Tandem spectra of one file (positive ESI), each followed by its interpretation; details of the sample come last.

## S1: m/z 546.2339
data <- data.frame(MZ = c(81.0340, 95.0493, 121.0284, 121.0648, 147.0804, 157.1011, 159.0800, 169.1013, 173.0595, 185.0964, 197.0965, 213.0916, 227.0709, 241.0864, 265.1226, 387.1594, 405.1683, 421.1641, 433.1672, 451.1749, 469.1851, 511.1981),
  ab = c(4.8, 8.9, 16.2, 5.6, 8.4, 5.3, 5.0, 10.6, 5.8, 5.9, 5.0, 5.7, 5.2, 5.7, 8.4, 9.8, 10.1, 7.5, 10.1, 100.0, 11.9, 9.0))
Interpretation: Likely formula C28H32O10 ([M+NH4]+, ion C28H36NO10+). Retention 2.5 min.
Peaks:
511.1981: C28H31O9+
469.1851: C26H29O8+
451.1749: C26H27O7+
421.1641: C25H25O6+
405.1683: C25H25O5+
387.1594: C25H23O4+
265.1226: C18H17O2+
241.0864: C15H13O3+
227.0709: C14H11O3+
213.0916: C14H13O2+
197.0965: C14H13O+
185.0964: C13H13O+
173.0595: C11H9O2+
169.1013: C13H13+
159.0800: C11H11O+
157.1011: C12H13+
147.0804: C10H11O+
121.0648: C8H9O+
121.0284: C7H5O2+
95.0493: C6H7O+
81.0340: C5H5O+

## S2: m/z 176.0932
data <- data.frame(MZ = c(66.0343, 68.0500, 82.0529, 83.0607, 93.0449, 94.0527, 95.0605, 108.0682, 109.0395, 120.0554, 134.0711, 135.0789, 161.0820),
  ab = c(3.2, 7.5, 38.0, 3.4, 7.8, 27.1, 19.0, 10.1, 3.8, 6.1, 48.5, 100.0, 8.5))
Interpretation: Ion formula C8H10N5+; adduct and structure open. Retention 8.1 min.
Peaks:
135.0789: C7H9N3+•
134.0711: C7H8N3+
120.0554: C6H6N3+
108.0682: C6H8N2+•
95.0605: C5H7N2+
94.0527: C5H6N2+•
93.0449: C5H5N2+
68.0500: C4H6N+

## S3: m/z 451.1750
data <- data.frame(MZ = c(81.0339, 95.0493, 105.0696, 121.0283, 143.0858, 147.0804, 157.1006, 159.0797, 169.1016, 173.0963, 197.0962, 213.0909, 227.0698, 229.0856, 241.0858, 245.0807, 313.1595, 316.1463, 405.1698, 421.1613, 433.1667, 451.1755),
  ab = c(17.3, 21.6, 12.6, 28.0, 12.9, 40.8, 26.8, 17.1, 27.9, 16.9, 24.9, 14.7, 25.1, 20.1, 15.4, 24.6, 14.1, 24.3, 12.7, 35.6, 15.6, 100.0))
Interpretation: Ion formula C26H27O7+; adduct and structure open. Retention 2.6 min.
Peaks:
451.1755: precursor
405.1698: C25H25O5+
316.1463: C22H20O2+•
313.1595: C23H21O+
245.0807: C14H13O4+
241.0858: C15H13O3+
229.0856: C14H13O3+
227.0698: C14H11O3+
213.0909: C14H13O2+
197.0962: C14H13O+
173.0963: C12H13O+
169.1016: C13H13+
159.0797: C11H11O+
157.1006: C12H13+
147.0804: C10H11O+
143.0858: C11H11+
121.0283: C7H5O2+
105.0696: C8H9+
95.0493: C6H7O+
81.0339: C5H5O+

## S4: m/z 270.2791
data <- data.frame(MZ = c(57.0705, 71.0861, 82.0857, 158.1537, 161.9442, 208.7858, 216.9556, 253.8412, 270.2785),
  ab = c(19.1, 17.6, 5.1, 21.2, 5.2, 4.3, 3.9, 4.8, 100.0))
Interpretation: Likely formula C17H35NO ([M+H]+, ion C17H36NO+). Retention 5.9 min.
Chance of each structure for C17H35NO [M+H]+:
N,N-bis(2-ethylhexyl)formamide, CCCCC(CC)CN(C=O)CC(CC)CCCC: 0.28
N,N-dioctylformamide, CCCCCCCCN(C=O)CCCCCCCC: 0.06
N-octylnonanamide, CCCCCCCCNC(=O)CCCCCCCC: 0.04
not listed: 0.62
Peaks:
270.2785: precursor
158.1537: C9H20NO+
71.0861: C5H11+
57.0705: C4H9+

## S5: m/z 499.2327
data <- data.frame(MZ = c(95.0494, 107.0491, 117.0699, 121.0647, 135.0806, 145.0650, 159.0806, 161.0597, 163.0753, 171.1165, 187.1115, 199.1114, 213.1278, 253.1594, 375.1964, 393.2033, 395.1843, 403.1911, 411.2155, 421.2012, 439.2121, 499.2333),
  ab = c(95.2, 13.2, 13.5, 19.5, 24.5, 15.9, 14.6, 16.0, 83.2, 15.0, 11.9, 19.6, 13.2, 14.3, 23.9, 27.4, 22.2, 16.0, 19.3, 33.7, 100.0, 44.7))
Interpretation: Ion formula C28H35O8+; adduct and structure open. Likely class: Prenol lipids. Retention 2.5 min.
Peaks:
499.2333: precursor
439.2121: C26H31O6+
421.2012: C26H29O5+
411.2155: C25H31O5+
403.1911: C26H27O4+
395.1843: C24H27O5+
375.1964: C25H27O3+
253.1594: C18H21O+
213.1278: C15H17O+
199.1114: C14H15O+
187.1115: C13H15O+
171.1165: C13H15+
163.0753: C10H11O2+
161.0597: C10H9O2+
159.0806: C11H11O+
145.0650: C10H9O+
135.0806: C9H11O+
121.0647: C8H9O+
117.0699: C9H9+
107.0491: C7H7O+
95.0494: C6H7O+

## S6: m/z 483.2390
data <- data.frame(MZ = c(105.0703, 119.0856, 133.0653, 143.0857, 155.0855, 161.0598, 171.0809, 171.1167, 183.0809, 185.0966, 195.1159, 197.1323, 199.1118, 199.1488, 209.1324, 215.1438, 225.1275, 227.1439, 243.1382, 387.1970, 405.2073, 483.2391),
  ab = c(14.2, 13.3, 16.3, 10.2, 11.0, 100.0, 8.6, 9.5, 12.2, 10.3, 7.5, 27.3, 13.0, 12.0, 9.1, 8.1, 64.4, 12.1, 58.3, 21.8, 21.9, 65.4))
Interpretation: Ion formula C28H35O7+; adduct and structure open. Retention 2.7 min.
Peaks:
483.2391: precursor
405.2073: C26H29O4+
387.1970: C26H27O3+
243.1382: C16H19O2+
227.1439: C16H19O+
225.1275: C16H17O+
215.1438: C15H19O+
209.1324: C16H17+
199.1488: C15H19+
199.1118: C14H15O+
197.1323: C15H17+
195.1159: C15H15+
185.0966: C13H13O+
183.0809: C13H11O+
171.1167: C13H15+
171.0809: C12H11O+
161.0598: C10H9O2+
155.0855: C12H11+
143.0857: C11H11+
133.0653: C9H9O+
119.0856: C9H11+
105.0703: C8H9+

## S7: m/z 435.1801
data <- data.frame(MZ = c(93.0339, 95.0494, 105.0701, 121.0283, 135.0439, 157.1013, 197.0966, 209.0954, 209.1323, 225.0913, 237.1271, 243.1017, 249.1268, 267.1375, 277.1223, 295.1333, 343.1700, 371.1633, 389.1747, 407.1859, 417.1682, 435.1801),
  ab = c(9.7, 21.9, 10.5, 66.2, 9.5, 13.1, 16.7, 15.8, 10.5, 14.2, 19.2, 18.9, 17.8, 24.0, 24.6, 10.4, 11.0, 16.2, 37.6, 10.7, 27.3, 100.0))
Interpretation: Ion formula C26H27O6+; adduct and structure open. Retention 2.6 min.
Peaks:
435.1801: precursor
417.1682: C26H25O5+
407.1859: C25H27O5+
389.1747: C25H25O4+
371.1633: C25H23O3+
343.1700: C24H23O2+
295.1333: C19H19O3+
277.1223: C19H17O2+
267.1375: C18H19O2+
249.1268: C18H17O+
243.1017: C15H15O3+
237.1271: C17H17O+
225.0913: C15H13O2+
209.1323: C16H17+
209.0954: C15H13O+
197.0966: C14H13O+
157.1013: C12H13+
135.0439: C8H7O2+
121.0283: C7H5O2+
105.0701: C8H9+
95.0494: C6H7O+
93.0339: C6H5O+

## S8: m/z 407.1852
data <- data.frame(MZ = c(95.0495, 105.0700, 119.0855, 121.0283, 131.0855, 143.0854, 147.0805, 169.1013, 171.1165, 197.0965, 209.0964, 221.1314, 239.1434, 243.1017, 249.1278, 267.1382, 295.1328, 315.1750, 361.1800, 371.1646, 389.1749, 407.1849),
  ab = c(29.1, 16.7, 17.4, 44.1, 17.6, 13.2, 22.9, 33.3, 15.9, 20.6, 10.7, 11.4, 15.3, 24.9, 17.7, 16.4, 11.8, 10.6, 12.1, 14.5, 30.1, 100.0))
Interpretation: Ion formula C25H27O5+; adduct and structure open. Retention 2.6 min.
Peaks:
407.1849: precursor
389.1749: C25H25O4+
371.1646: C25H23O3+
361.1800: C24H25O3+
315.1750: C23H23O+
295.1328: C19H19O3+
267.1382: C18H19O2+
249.1278: C18H17O+
243.1017: C15H15O3+
239.1434: C17H19O+
221.1314: C17H17+
209.0964: C15H13O+
197.0965: C14H13O+
171.1165: C13H15+
169.1013: C13H13+
147.0805: C10H11O+
143.0854: C11H11+
131.0855: C10H11+
121.0283: C7H5O2+
119.0855: C9H11+
105.0700: C8H9+
95.0495: C6H7O+

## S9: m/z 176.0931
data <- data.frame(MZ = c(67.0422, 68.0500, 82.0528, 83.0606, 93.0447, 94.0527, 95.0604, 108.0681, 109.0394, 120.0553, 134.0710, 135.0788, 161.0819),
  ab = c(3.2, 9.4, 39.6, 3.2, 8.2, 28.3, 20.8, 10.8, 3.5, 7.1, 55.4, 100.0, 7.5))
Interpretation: Ion formula C8H10N5+; adduct and structure open. Retention 7.7 min.
Peaks:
135.0788: C7H9N3+•
134.0710: C7H8N3+
120.0553: C6H6N3+
108.0681: C6H8N2+•
95.0604: C5H7N2+
94.0527: C5H6N2+•
93.0447: C5H5N2+
68.0500: C4H6N+

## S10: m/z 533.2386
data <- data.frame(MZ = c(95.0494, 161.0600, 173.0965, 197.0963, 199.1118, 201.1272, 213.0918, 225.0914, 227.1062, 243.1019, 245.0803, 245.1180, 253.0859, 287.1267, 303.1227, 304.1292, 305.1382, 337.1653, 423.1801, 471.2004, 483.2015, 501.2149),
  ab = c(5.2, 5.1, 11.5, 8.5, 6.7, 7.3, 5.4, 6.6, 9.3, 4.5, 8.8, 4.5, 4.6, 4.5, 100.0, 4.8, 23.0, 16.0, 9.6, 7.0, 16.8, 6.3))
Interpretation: Likely formula C28H36O10 ([M+H]+, ion C28H37O10+). Retention 2.5 min.
Peaks:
483.2015: C27H31O8+
471.2004: C26H31O8+
423.1801: C25H27O6+
337.1653: C18H25O6+
305.1382: C17H21O5+
303.1227: C17H19O5+
287.1267: C17H19O4+
253.0859: C16H13O3+
245.1180: C15H17O3+
245.0803: C14H13O4+
243.1019: C15H15O3+
227.1062: C15H15O2+
225.0914: C15H13O2+
213.0918: C14H13O2+
201.1272: C14H17O+
199.1118: C14H15O+
197.0963: C14H13O+
173.0965: C12H13O+
161.0600: C10H9O2+
95.0494: C6H7O+

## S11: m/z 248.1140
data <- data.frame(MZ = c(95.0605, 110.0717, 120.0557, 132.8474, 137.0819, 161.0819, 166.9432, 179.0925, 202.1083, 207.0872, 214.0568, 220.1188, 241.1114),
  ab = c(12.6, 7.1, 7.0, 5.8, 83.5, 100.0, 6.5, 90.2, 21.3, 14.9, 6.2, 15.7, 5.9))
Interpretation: Ion formula probably C11H14N5O2+. Retention 7.5 min.
Peaks:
220.1188: C10H14N5O+
207.0872: C9H11N4O2+
202.1083: C10H12N5+
179.0925: C8H11N4O+
161.0819: C8H9N4+
137.0819: C6H9N4+
120.0557: C6H6N3+
110.0717: C5H8N3+
95.0605: C5H7N2+

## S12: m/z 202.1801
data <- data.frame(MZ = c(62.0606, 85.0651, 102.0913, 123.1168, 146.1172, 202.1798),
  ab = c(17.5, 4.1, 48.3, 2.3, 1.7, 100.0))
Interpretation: Neutral formula C11H23NO2 ([M+H]+); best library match 4-Hydroxy-1-(2-hydroxyethyl)-2,2,6,6-tetramethylpiperidine, SMILES CC1(C)CC(O)CC(C)(C)N1CCO. Retention 0.3 min.
Peaks:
202.1798: precursor
146.1172: C7H16NO2+
123.1168: C9H15+
102.0913: C5H12NO+
85.0651: C5H9O+
62.0606: C2H8NO+

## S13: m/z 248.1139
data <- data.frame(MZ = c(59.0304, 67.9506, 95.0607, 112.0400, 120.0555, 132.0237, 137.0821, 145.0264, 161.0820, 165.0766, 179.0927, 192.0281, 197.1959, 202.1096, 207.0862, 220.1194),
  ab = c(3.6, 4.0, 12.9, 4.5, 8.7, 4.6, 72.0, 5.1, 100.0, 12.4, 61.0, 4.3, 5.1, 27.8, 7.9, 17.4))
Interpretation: Ion formula probably C11H14N5O2+. Retention 8.2 min.
Peaks:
220.1194: C10H14N5O+
202.1096: C10H12N5+
179.0927: C8H11N4O+
165.0766: C7H9N4O+
161.0820: C8H9N4+
137.0821: C6H9N4+
120.0555: C6H6N3+
112.0400: C5H6NO2+
95.0607: C5H7N2+

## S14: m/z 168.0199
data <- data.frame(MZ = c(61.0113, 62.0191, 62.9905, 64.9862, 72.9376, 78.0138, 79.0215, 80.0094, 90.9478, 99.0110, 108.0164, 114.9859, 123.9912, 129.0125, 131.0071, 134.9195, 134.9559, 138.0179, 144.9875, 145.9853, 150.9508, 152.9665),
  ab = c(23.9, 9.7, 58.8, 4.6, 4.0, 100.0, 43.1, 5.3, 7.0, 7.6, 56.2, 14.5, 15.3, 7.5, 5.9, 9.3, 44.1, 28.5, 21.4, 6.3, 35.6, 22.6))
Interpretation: Unknown. Retention 1.1 min.

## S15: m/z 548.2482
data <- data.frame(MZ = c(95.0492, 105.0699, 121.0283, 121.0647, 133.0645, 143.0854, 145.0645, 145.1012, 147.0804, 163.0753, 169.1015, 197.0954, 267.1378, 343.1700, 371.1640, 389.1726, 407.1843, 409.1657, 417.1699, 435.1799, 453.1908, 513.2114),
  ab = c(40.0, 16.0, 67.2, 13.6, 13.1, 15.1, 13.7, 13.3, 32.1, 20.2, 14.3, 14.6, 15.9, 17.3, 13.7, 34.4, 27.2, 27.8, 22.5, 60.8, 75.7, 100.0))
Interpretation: Likely formula C28H34O10 ([M+NH4]+, ion C28H38NO10+). Retention 2.6 min.
Peaks:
513.2114: C28H33O9+
453.1908: C26H29O7+
435.1799: C26H27O6+
417.1699: C26H25O5+
407.1843: C25H27O5+
389.1726: C25H25O4+
371.1640: C25H23O3+
267.1378: C18H19O2+
197.0954: C14H13O+
169.1015: C13H13+
163.0753: C10H11O2+
147.0804: C10H11O+
145.1012: C11H13+
145.0645: C10H9O+
143.0854: C11H11+
133.0645: C9H9O+
121.0647: C8H9O+
121.0283: C7H5O2+
105.0699: C8H9+
95.0492: C6H7O+

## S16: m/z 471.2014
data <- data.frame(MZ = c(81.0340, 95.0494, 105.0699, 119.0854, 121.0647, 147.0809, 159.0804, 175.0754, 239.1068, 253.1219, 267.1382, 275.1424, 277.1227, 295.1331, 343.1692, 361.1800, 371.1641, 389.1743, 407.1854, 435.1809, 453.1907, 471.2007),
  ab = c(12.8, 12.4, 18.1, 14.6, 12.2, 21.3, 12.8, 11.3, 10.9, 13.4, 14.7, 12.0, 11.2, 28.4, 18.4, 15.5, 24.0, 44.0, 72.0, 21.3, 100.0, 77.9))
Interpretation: Ion formula C26H31O8+; adduct and structure open. Retention 2.4 min.
Peaks:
471.2007: precursor
453.1907: C26H29O7+
435.1809: C26H27O6+
407.1854: C25H27O5+
389.1743: C25H25O4+
371.1641: C25H23O3+
361.1800: C24H25O3+
343.1692: C24H23O2+
295.1331: C19H19O3+
277.1227: C19H17O2+
275.1424: C20H19O+
267.1382: C18H19O2+
253.1219: C17H17O2+
239.1068: C16H15O2+
175.0754: C11H11O2+
159.0804: C11H11O+
147.0809: C10H11O+
121.0647: C8H9O+
119.0854: C9H11+
105.0699: C8H9+
95.0494: C6H7O+
81.0340: C5H5O+

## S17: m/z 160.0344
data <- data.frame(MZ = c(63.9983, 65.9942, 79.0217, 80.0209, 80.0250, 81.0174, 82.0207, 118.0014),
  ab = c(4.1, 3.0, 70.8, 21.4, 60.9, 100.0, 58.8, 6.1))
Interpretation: No annotation. Retention 1.2 min.

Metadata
MS platform: LTQ Orbitrap
Method: positive mode, LTQ Orbitrap
Material: pure plant-isolated natural compound
Run type: standard
Title: MSMS-Chooser-[PF017811-01]
Repository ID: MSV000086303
